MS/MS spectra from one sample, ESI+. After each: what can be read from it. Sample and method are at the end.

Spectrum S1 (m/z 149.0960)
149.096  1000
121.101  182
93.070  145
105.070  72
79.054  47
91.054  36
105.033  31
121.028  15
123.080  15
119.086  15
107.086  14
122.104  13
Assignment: Composition C10H13O+; not identified further. Estimated probability 1.00. RT = 350 s.
Peaks:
- 149.096 C10H13O+ precursor
- 123.080 C8H11O+ loss of C2H2
- 121.101 C9H13+ loss of CO
- 119.086 C9H11+ loss of CH2O
- 107.086 C8H11+ loss of C2H2O
- 105.070 C8H9+ loss of C2H4O
- 105.033 C7H5O+ loss of C3H8
- 93.070 C7H9+ loss of C3H4O
- 91.054 C7H7+ loss of C3H6O
- 79.054 C6H7+ loss of C4H6O

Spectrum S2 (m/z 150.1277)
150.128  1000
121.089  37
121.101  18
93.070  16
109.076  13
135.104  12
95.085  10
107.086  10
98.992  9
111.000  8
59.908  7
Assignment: Composition C10H16N+; not identified further. Estimated probability 1.00. RT = 353 s.
Peaks:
- 150.128 C10H16N+ precursor
- 135.104 C9H13N+•
- 121.101 C9H13+ loss of CH3N
- 121.089 C8H11N+•
- 107.086 C8H11+ loss of C2H5N
- 95.085 C7H11+ loss of C3H5N
- 93.070 C7H9+ loss of C3H7N

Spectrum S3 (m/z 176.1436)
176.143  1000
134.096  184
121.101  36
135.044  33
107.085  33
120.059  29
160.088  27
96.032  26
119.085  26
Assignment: Composition C12H18N+; not identified further. Estimated probability 0.99. RT = 356 s.
Peaks:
- 176.143 C12H18N+ precursor
- 134.096 C9H12N+ loss of C3H6
- 121.101 C9H13+ loss of C3H5N
- 119.085 C9H11+ loss of C3H7N
- 107.085 C8H11+ loss of C4H7N

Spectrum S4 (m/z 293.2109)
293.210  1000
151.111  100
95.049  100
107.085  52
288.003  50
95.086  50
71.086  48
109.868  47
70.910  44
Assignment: Composition C18H29O3+; not identified further. Estimated probability 0.90. RT = 361 s.
Possible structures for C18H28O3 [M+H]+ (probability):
- Mueggelone, CCC=CCC1OC1C=CC1CCCCCCCC(=O)O1 16%
- 12-phenoxydodecanoic acid, O=C(O)CCCCCCCCCCCOc1ccccc1 3%
- something else 81%
Peaks:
- 293.210 C18H29O3+ precursor
- 151.111 C10H15O+
- 107.085 C8H11+
- 95.086 C7H11+
- 95.049 C6H7O+
- 71.086 C5H11+

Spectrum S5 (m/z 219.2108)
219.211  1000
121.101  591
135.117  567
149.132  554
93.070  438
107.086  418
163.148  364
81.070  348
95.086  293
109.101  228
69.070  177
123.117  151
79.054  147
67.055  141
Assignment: Composition C16H27+; not identified further. Estimated probability 1.00. RT = 369 s.
Peaks:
- 219.211 C16H27+ precursor
- 163.148 C12H19+ loss of C4H8
- 149.132 C11H17+ loss of C5H10
- 135.117 C10H15+ loss of C6H12
- 123.117 C9H15+ loss of C7H12
- 121.101 C9H13+ loss of C7H14
- 109.101 C8H13+
- 107.086 C8H11+
- 95.086 C7H11+
- 93.070 C7H9+
- 81.070 C6H9+
- 79.054 C6H7+
- 69.070 C5H9+
- 67.055 C5H7+

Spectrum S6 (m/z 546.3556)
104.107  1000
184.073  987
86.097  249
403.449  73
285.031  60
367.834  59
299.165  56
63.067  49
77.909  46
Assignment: LPC 20:3, C28H52NO7P, [M+H]+; lysophosphatidylcholine by its class-specific fragments. Double-bond position and branching are not determined. RT = 376 s.
Peaks:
- 184.073 C5H15NO4P+
- 104.107 C5H14NO+
- 86.097 C5H12N+

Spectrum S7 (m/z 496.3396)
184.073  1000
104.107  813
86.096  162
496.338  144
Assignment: [M+H]+ of LPC 16:0, C24H50NO7P (rule-based lipid annotation). The spectrum gives chain length, not branching or attachment site. RT = 378 s.
Peaks:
- 496.338 C24H51NO7P+ precursor
- 184.073 C5H15NO4P+
- 104.107 C5H14NO+
- 86.096 C5H12N+

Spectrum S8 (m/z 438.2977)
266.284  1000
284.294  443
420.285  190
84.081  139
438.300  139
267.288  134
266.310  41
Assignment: [M+H]+ of C21H44NO6P. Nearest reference: LPE O-16:1; the fit is partial. Compound class: ether lysophosphatidylethanolamine. RT = 382 s.
Peaks:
- 438.300 C21H45NO6P+ precursor
- 284.294 C18H38NO+
- 266.284 C18H36N+
- 84.081 C5H10N+

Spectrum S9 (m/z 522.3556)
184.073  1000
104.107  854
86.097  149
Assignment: Lipid: LPC 18:1 (C26H52NO7P, [M+H]+). RT = 384 s.
Peaks:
- 184.073 C5H15NO4P+
- 104.107 C5H14NO+
- 86.097 C5H12N+

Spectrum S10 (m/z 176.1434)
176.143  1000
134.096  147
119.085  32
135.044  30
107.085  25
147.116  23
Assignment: Composition C12H18N+; not identified further. Estimated probability 0.99. RT = 389 s.
Peaks:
- 176.143 C12H18N+ precursor
- 147.116 C11H15+ loss of CH3N
- 134.096 C9H12N+ loss of C3H6
- 119.085 C9H11+ loss of C3H7N
- 107.085 C8H11+ loss of C4H7N

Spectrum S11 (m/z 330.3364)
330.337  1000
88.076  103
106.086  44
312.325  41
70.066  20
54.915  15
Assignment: Composition C20H44NO2+; not identified further. Estimated probability 1.00. RT = 390 s.
Possible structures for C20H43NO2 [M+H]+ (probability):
- 2-[hexadecyl(2-hydroxyethyl)amino]ethanol, CCCCCCCCCCCCCCCCN(CCO)CCO 33%
- something else 67%
Peaks:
- 330.337 C20H44NO2+ precursor
- 312.325 C20H42NO+ loss of H2O
- 106.086 C4H12NO2+
- 88.076 C4H10NO+
- 70.066 C4H8N+

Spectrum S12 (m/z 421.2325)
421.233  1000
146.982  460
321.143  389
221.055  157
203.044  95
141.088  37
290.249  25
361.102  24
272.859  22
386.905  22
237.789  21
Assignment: Ion C18H39NaO7P+, likely [M+Na]+ of C18H39O7P; structure open. Likely class: Organic phosphoric acids and derivatives. Estimated probability 1.00. RT = 392 s.
Possible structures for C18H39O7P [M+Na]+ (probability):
- Tri(butoxyethyl)phosphate, CCCCOCCOP(=O)(OCCOCCCC)OCCOCCCC 17%
- something else 83%
Peaks:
- 421.233 C18H39NaO7P+ precursor
- 321.143 C12H27NaO6P+
- 221.055 C6H15NaO5P+
- 203.044 C6H13NaO4P+
- 146.982 C2H5NaO4P+
- 141.088 C6H14NaO2+

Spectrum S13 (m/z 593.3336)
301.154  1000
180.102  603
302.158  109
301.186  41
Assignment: Ion C33H45N4O6+, likely [M+H]+ of C33H44N4O6; structure open. Likely class: Tetrapyrroles and derivatives. Estimated probability 0.99. RT = 394 s.
Possible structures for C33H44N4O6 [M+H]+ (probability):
- Urobilinogen, CCC1=C(C)C(Cc2[nH]c(Cc3[nH]c(CC4NC(=O)C(C)=C4CC)c(C)c3CCC(=O)O)c(CCC(=O)O)c2C)NC1=O 30%
- something else 70%
Peaks:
- 301.186 C13H25N4O4+
- 301.154 C17H21N2O3+
- 180.102 C10H14NO2+

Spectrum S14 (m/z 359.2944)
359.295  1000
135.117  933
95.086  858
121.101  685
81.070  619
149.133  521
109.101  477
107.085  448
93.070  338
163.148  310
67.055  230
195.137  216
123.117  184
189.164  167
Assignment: Level 2: Lithocholic acid | C24H40O3 | [M+H-H2O]+ | CC(CCC(=O)O)C1CCC2C3CCC4CC(O)CCC4(C)C3CCC12C. (Steroids and steroid derivatives). RT = 395 s.
Peaks:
- 359.295 C24H39O2+ precursor
- 195.137 C12H19O2+
- 189.164 C14H21+
- 163.148 C12H19+
- 149.133 C11H17+
- 135.117 C10H15+
- 123.117 C9H15+
- 121.101 C9H13+
- 109.101 C8H13+
- 107.085 C8H11+
- 95.086 C7H11+
- 93.070 C7H9+
- 81.070 C6H9+
- 67.055 C5H7+

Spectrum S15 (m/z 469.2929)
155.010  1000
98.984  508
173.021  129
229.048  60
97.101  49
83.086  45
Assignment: [M+H]+ of LPG O-16:1, C22H45O8P. Estimated probability 0.91. RT = 397 s.
Peaks:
- 229.048 C6H14O7P+
- 173.021 C3H10O6P+
- 155.010 C3H8O5P+
- 98.984 H4O4P+
- 97.101 C7H13+
- 83.086 C6H11+

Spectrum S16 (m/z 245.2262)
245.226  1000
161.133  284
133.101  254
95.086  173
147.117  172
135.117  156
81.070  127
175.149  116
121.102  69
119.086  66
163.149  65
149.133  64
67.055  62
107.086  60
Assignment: Composition C18H29+; not identified further. Estimated probability 1.00. RT = 399 s.
Peaks:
- 245.226 C18H29+ precursor
- 175.149 C13H19+ loss of C5H10
- 163.149 C12H19+ loss of C6H10
- 161.133 C12H17+ loss of C6H12
- 149.133 C11H17+ loss of C7H12
- 147.117 C11H15+ loss of C7H14
- 135.117 C10H15+
- 133.101 C10H13+
- 121.102 C9H13+
- 119.086 C9H11+
- 107.086 C8H11+
- 95.086 C7H11+
- 81.070 C6H9+
- 67.055 C5H7+

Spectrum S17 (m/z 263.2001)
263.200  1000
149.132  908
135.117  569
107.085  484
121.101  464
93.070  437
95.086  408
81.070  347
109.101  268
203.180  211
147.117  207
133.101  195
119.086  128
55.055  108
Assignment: Composition C17H27O2+; not identified further. Estimated probability 1.00. RT = 404 s.
Peaks:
- 263.200 C17H27O2+ precursor
- 203.180 C15H23+ loss of C2H4O2
- 149.132 C11H17+
- 147.117 C11H15+
- 135.117 C10H15+
- 133.101 C10H13+
- 121.101 C9H13+
- 119.086 C9H11+
- 109.101 C8H13+
- 107.085 C8H11+
- 95.086 C7H11+
- 93.070 C7H9+
- 81.070 C6H9+
- 55.055 C4H7+

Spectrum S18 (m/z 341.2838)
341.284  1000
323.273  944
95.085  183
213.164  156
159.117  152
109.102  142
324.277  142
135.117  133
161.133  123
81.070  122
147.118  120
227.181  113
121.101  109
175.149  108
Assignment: Composition C24H37O+; not identified further. Likely class: Steroids and steroid derivatives. Estimated probability 1.00. RT = 406 s.
Possible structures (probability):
- CC(CCC=O)C1CCC2C3CCC4CC(O)CCC4(C)C3=CCC12C as [M+H-H2O]+ 4%
- CC(=O)CCCC1CCC2C3CC=C4CC(O)CCC4(C)C3CCC12C as [M+H-H2O]+ 3%
- Lithocholic acid, CC(CCC(=O)O)C1CCC2C3CCC4CC(O)CCC4(C)C3CCC12C as [M+H-2H2O]+ 3%
- something else 90%
Peaks:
- 341.284 C24H37O+ precursor
- 323.273 C24H35+ loss of H2O
- 213.164 C16H21+
- 175.149 C13H19+
- 161.133 C12H17+
- 159.117 C12H15+
- 147.118 C11H15+
- 135.117 C10H15+
- 121.101 C9H13+
- 109.102 C8H13+
- 95.085 C7H11+
- 81.070 C6H9+

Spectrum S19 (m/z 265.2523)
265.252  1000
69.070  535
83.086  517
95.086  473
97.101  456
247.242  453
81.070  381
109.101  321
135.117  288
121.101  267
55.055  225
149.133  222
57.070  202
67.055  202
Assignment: FA 18:1, C18H34O2, [M+H-H2O]+ (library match). Compound class: fatty acid. RT = 412 s.
Peaks:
- 265.252 C18H33O+ precursor
- 247.242 C18H31+ loss of H2O
- 149.133 C11H17+
- 135.117 C10H15+
- 121.101 C9H13+
- 109.101 C8H13+
- 97.101 C7H13+
- 95.086 C7H11+
- 83.086 C6H11+
- 81.070 C6H9+
- 69.070 C5H9+
- 67.055 C5H7+
- 57.070 C4H9+
- 55.055 C4H7+

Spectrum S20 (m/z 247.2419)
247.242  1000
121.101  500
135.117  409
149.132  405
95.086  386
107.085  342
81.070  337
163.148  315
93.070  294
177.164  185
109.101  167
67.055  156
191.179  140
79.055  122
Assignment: Composition C18H31+; not identified further. Estimated probability 1.00. RT = 412 s.
Peaks:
- 247.242 C18H31+ precursor
- 191.179 C14H23+ loss of C4H8
- 177.164 C13H21+ loss of C5H10
- 163.148 C12H19+ loss of C6H12
- 149.132 C11H17+ loss of C7H14
- 135.117 C10H15+
- 121.101 C9H13+
- 109.101 C8H13+
- 107.085 C8H11+
- 95.086 C7H11+
- 93.070 C7H9+
- 81.070 C6H9+
- 79.055 C6H7+
- 67.055 C5H7+

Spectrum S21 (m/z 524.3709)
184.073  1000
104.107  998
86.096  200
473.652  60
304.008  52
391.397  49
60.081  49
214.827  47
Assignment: Level 3: LPC 18:0 | C26H54NO7P | [M+H]+. RT = 414 s.
Peaks:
- 184.073 C5H15NO4P+
- 104.107 C5H14NO+
- 86.096 C5H12N+
- 60.081 C3H10N+

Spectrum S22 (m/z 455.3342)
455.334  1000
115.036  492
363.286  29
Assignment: Composition C24H48NaO6+; not identified further. Likely class: Fatty Acyls. Estimated probability 0.97. RT = 419 s.
Peaks:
- 455.334 C24H48NaO6+ precursor
- 363.286 C21H40NaO3+ loss of C3H8O3
- 115.036 C3H8NaO3+

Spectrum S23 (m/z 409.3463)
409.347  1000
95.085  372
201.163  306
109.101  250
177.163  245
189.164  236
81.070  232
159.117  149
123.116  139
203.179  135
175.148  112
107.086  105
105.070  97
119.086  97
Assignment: Composition C29H45O+; not identified further. Estimated probability 1.00. RT = 419 s.
Peaks:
- 409.347 C29H45O+ precursor
- 203.179 C15H23+
- 201.163 C15H21+
- 189.164 C14H21+
- 177.163 C13H21+
- 175.148 C13H19+
- 159.117 C12H15+
- 123.116 C9H15+
- 119.086 C9H11+
- 109.101 C8H13+
- 107.086 C8H11+
- 105.070 C8H9+
- 95.085 C7H11+
- 81.070 C6H9+

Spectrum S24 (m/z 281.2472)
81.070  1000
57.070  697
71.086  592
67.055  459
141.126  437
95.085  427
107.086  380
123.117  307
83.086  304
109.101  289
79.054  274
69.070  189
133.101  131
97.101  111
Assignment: Composition C18H33O2+; not identified further. Likely class: Fatty Acyls. Estimated probability 1.00. RT = 428 s.
Peaks:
- 141.126 C9H17O+
- 133.101 C10H13+
- 123.117 C9H15+
- 109.101 C8H13+
- 107.086 C8H11+
- 97.101 C7H13+
- 95.085 C7H11+
- 83.086 C6H11+
- 81.070 C6H9+
- 79.054 C6H7+
- 71.086 C5H11+
- 69.070 C5H9+
- 67.055 C5H7+
- 57.070 C4H9+

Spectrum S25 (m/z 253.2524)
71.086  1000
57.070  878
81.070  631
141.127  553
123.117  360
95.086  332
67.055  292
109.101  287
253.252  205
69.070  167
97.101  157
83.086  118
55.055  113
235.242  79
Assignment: Composition C17H33O+; not identified further. Likely class: Fatty Acyls. Estimated probability 1.00. RT = 428 s.
Peaks:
- 253.252 C17H33O+ precursor
- 235.242 C17H31+ loss of H2O
- 141.127 C9H17O+
- 123.117 C9H15+
- 109.101 C8H13+
- 97.101 C7H13+
- 95.086 C7H11+
- 83.086 C6H11+
- 81.070 C6H9+
- 71.086 C5H11+
- 69.070 C5H9+
- 67.055 C5H7+
- 57.070 C4H9+
- 55.055 C4H7+

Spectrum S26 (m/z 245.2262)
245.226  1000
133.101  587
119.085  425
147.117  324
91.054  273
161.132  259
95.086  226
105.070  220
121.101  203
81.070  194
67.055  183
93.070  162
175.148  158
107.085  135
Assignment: Composition C18H29+; not identified further. Estimated probability 1.00. RT = 429 s.
Peaks:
- 245.226 C18H29+ precursor
- 175.148 C13H19+ loss of C5H10
- 161.132 C12H17+ loss of C6H12
- 147.117 C11H15+ loss of C7H14
- 133.101 C10H13+
- 121.101 C9H13+
- 119.085 C9H11+
- 107.085 C8H11+
- 105.070 C8H9+
- 95.086 C7H11+
- 93.070 C7H9+
- 91.054 C7H7+
- 81.070 C6H9+
- 67.055 C5H7+

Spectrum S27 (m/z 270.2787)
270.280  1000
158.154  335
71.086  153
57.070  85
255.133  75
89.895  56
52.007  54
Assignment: Ion C17H36NO+, likely [M+H]+ of C17H35NO; structure open. Estimated probability 0.95. RT = 470 s.
Possible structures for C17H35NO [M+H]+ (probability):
- N,N-bis(2-ethylhexyl)formamide, CCCCC(CC)CN(C=O)CC(CC)CCCC 28%
- N,N-dioctylformamide, CCCCCCCCN(C=O)CCCCCCCC 6%
- N-octylnonanamide, CCCCCCCCNC(=O)CCCCCCCC 4%
- something else 62%
Peaks:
- 270.280 C17H36NO+ precursor
- 158.154 C9H20NO+
- 71.086 C5H11+
- 57.070 C4H9+

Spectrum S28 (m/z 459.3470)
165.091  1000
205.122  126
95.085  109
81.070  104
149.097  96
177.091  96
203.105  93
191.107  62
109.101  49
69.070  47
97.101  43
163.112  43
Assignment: Composition C29H47O4+; not identified further. Likely class: Prenol lipids. Estimated probability 1.00. RT = 471 s.
Peaks:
- 205.122 C13H17O2+
- 191.107 C12H15O2+
- 177.091 C11H13O2+
- 165.091 C10H13O2+
- 163.112 C11H15O+
- 149.097 C10H13O+
- 109.101 C8H13+
- 97.101 C7H13+
- 95.085 C7H11+
- 81.070 C6H9+
- 69.070 C5H9+

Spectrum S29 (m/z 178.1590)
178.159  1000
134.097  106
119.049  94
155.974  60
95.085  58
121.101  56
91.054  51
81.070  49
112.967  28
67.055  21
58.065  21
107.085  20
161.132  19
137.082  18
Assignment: Composition C12H20N+; not identified further. Estimated probability 0.99. RT = 474 s.
Peaks:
- 178.159 C12H20N+ precursor
- 161.132 C12H17+ loss of NH3
- 134.097 C9H12N+ loss of C3H8
- 121.101 C9H13+ loss of C3H7N
- 107.085 C8H11+ loss of C4H9N
- 95.085 C7H11+ loss of C5H9N
- 91.054 C7H7+ loss of C5H13N
- 81.070 C6H9+ loss of C6H11N
- 67.055 C5H7+
- 58.065 C3H8N+

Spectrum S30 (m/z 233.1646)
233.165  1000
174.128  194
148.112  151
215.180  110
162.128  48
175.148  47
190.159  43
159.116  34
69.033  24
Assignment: Composition C14H21N2O+; not identified further. Estimated probability 0.99. RT = 476 s.
Peaks:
- 233.165 C14H21N2O+ precursor
- 190.159 C13H20N+ loss of HNCO
- 175.148 C13H19+ loss of CH2N2O
- 174.128 C12H16N+ loss of C2H5NO
- 162.128 C11H16N+ loss of C3H5NO
- 159.116 C12H15+ loss of C2H6N2O
- 148.112 C10H14N+ loss of C4H7NO
- 69.033 C4H5O+

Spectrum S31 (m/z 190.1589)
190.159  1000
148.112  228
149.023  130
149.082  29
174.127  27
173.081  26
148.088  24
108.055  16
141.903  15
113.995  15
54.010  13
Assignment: Composition C13H20N+; not identified further. Estimated probability 1.00. RT = 479 s.
Possible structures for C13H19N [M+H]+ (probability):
- 3,3-dimethyl-6-propan-2-yl-1,2-dihydroindole, CC(C)c1ccc2c(c1)NCC2(C)C 4%
- 2-methyl-8-propan-2-yl-1,2,3,4-tetrahydroquinoline, CC1CCc2cccc(C(C)C)c2N1 4%
- 3,3-dimethyl-7-propan-2-yl-1,2-dihydroindole, CC(C)c1cccc2c1NCC2(C)C 4%
- something else 88%
Peaks:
- 190.159 C13H20N+ precursor
- 174.127 C12H16N+ loss of CH4
- 148.112 C10H14N+ loss of C3H6

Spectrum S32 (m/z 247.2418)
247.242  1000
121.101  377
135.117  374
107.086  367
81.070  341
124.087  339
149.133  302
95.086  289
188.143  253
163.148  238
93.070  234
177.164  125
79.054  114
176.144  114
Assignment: Composition C18H31+; not identified further. Estimated probability 1.00. RT = 500 s.
Peaks:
- 247.242 C18H31+ precursor
- 177.164 C13H21+ loss of C5H10
- 163.148 C12H19+ loss of C6H12
- 149.133 C11H17+ loss of C7H14
- 135.117 C10H15+
- 121.101 C9H13+
- 107.086 C8H11+
- 95.086 C7H11+
- 93.070 C7H9+
- 81.070 C6H9+
- 79.054 C6H7+

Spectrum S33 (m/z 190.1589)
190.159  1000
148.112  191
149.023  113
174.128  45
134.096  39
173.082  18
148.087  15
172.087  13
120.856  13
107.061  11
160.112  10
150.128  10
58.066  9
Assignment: Composition C13H20N+; not identified further. Estimated probability 1.00. RT = 510 s.
Peaks:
- 190.159 C13H20N+ precursor
- 174.128 C12H16N+ loss of CH4
- 160.112 C11H14N+ loss of C2H6
- 150.128 C10H16N+ loss of C3H4
- 148.112 C10H14N+ loss of C3H6
- 134.096 C9H12N+ loss of C4H8
- 58.066 C3H8N+

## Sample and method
Organism or sample type: Rattus norvegicus
Acquired on: Q Exactive
Extract: 50% MeOH
Setting: site NY
Method: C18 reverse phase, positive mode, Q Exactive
Material: cecum
Dataset: CMI - SEED - Cecum Metabolomics
Accession: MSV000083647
